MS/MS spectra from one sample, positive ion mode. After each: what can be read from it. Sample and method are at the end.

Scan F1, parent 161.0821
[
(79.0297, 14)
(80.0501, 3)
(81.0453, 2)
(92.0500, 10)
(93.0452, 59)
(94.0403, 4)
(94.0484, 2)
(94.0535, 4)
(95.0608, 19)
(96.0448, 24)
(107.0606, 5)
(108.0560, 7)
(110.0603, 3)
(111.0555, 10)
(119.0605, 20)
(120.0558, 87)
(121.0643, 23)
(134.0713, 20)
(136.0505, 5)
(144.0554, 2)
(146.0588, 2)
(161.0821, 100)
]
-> Ion formula C8H9N4+; adduct and structure open. Retention 0.3 min.
Fragment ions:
m/z 161.0821 precursor
m/z 134.0713 C7H8N3+
m/z 121.0643 C6H7N3+•
m/z 120.0558 C6H6N3+
m/z 119.0605 C7H7N2+
m/z 108.0560 C5H6N3+
m/z 107.0606 C6H7N2+
m/z 95.0608 C5H7N2+
m/z 94.0403 C4H4N3+
m/z 93.0452 C5H5N2+
m/z 92.0500 C6H6N+
m/z 79.0297 C4H3N2+

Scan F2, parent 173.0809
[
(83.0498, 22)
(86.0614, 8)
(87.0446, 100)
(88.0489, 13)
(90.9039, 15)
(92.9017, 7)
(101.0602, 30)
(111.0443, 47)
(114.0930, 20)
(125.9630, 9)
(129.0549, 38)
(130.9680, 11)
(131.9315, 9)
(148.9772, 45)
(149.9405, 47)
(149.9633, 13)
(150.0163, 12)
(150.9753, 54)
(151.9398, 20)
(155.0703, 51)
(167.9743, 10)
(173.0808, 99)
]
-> Ion formula C8H13O4+; adduct and structure open. Retention 0.5 min.
Fragment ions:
m/z 173.0808 precursor
m/z 155.0703 C8H11O3+
m/z 129.0549 C6H9O3+
m/z 111.0443 C6H7O2+
m/z 101.0602 C5H9O2+
m/z 87.0446 C4H7O2+
m/z 83.0498 C5H7O+

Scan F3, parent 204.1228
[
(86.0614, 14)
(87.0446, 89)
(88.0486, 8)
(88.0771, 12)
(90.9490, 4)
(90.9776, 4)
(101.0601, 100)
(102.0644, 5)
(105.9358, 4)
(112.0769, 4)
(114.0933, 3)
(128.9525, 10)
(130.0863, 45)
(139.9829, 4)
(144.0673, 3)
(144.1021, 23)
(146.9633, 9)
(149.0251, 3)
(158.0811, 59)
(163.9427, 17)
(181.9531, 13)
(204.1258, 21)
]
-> Ion formula C9H18NO4+; adduct and structure open. Retention 0.6 min.
Fragment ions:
m/z 204.1258 precursor
m/z 158.0811 C7H12NO3+
m/z 144.1021 C7H14NO2+
m/z 130.0863 C6H12NO2+
m/z 101.0601 C5H9O2+
m/z 87.0446 C4H7O2+

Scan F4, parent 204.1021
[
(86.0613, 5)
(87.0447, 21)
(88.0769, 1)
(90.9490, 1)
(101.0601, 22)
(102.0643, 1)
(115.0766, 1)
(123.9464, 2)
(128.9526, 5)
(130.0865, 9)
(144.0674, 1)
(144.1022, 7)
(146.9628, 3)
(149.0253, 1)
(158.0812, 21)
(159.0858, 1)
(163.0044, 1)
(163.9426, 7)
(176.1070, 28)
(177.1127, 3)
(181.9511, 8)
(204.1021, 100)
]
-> Ion formula C12H14NO2+; adduct and structure open. Retention 0.8 min.
Fragment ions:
m/z 204.1021 precursor
m/z 176.1070 C11H14NO+
m/z 115.0766 C6H11O2+
m/z 101.0601 C5H9O2+
m/z 88.0769 C4H10NO+
m/z 87.0447 C4H7O2+

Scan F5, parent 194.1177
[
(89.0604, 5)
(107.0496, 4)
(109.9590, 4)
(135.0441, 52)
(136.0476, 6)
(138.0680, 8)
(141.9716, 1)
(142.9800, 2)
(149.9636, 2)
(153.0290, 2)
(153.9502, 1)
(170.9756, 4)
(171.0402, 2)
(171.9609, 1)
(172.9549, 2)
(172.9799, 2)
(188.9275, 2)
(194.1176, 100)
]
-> Ion formula C11H16NO2+; adduct and structure open. Retention 0.9 min.
Fragment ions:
m/z 194.1176 precursor
m/z 138.0680 C8H10O2+•
m/z 135.0441 C8H7O2+
m/z 107.0496 C7H7O+

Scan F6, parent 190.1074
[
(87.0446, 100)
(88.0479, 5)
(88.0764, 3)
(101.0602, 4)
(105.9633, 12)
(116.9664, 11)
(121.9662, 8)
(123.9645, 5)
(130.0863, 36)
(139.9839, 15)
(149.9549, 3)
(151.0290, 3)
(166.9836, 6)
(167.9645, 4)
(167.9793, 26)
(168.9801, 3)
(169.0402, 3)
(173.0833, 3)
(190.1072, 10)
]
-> Ion formula C8H16NO4+; adduct and structure open. Likely class: Carboxylic acids and derivatives. Retention 1.1 min.
Fragment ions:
m/z 190.1072 precursor
m/z 130.0863 C6H12NO2+
m/z 87.0446 C4H7O2+

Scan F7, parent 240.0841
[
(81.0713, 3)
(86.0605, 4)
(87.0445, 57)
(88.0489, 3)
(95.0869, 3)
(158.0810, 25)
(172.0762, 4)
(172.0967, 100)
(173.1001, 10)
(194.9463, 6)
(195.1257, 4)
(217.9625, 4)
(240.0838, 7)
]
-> Ion formula C9H15NNaO5+; adduct and structure open. This ion alone may not settle the call. Retention 1.4 min.
Fragment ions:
m/z 240.0838 precursor
m/z 172.0967 C8H14NO3+
m/z 158.0810 C7H12NO3+
m/z 87.0445 C4H7O2+
m/z 86.0605 C4H8NO+

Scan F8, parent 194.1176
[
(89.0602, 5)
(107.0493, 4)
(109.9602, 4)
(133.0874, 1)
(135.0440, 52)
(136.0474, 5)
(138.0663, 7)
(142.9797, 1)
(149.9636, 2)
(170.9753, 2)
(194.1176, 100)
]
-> Ion formula C11H16NO2+; adduct and structure open. Retention 1.4 min.
Fragment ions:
m/z 194.1176 precursor
m/z 135.0440 C8H7O2+
m/z 107.0493 C7H7O+

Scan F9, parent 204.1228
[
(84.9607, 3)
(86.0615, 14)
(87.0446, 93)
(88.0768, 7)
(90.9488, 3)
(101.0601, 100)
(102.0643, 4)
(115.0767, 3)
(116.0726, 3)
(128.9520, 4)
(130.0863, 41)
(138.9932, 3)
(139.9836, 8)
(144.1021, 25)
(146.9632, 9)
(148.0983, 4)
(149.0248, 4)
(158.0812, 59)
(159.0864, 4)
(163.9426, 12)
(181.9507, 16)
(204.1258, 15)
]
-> Ion formula C9H18NO4+; adduct and structure open. Retention 1.5 min.
Fragment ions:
m/z 204.1258 precursor
m/z 158.0812 C7H12NO3+
m/z 144.1021 C7H14NO2+
m/z 130.0863 C6H12NO2+
m/z 101.0601 C5H9O2+
m/z 88.0768 C4H10NO+
m/z 87.0446 C4H7O2+

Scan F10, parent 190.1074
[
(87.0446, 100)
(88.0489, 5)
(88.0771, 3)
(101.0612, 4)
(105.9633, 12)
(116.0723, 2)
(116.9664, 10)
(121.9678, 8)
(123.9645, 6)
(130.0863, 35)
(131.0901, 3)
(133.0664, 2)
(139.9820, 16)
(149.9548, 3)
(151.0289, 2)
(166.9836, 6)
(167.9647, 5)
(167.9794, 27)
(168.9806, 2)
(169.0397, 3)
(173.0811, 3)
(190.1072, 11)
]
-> Ion formula C8H16NO4+; adduct and structure open. This ion alone may not settle the call. Retention 1.5 min.
Fragment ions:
m/z 190.1072 precursor
m/z 130.0863 C6H12NO2+
m/z 87.0446 C4H7O2+

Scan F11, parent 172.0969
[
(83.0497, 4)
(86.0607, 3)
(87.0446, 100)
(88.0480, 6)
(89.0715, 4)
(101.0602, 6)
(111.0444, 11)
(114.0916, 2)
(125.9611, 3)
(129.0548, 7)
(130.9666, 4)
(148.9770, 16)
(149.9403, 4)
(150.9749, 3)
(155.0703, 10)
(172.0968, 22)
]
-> Ion formula C8H14NO3+; adduct and structure open. Retention 1.5 min.
Fragment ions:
m/z 172.0968 precursor
m/z 155.0703 C8H11O3+
m/z 129.0548 C6H9O3+
m/z 111.0444 C6H7O2+
m/z 101.0602 C5H9O2+
m/z 87.0446 C4H7O2+
m/z 83.0497 C5H7O+

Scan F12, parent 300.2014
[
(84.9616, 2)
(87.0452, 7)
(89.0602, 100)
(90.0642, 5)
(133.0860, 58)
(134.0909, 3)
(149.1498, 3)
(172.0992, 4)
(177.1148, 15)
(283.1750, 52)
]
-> Best structure, with high confidence: Hexaethylene glycol, OCCOCCOCCOCCOCCOCCO (C12H26O7, [M+NH4]+). Retention 1.6 min.
Fragment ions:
m/z 283.1750 C12H27O7+
m/z 133.0860 C6H13O3+ (piece *CCOCCOCCO)
m/z 89.0602 C4H9O2+ (piece *CCOCCO)
m/z 87.0452 C4H7O2+
Candidates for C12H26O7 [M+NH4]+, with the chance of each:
Hexaethylene glycol, OCCOCCOCCOCCOCCOCCO (94%)
not listed (6%)

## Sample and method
Mass spectrometer: Q-Exactive
Study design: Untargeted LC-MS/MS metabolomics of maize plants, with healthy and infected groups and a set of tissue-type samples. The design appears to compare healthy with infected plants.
Run type: pooled QC
Method: Q-Exactive LC-MS/MS
Study: 3D-Maize I
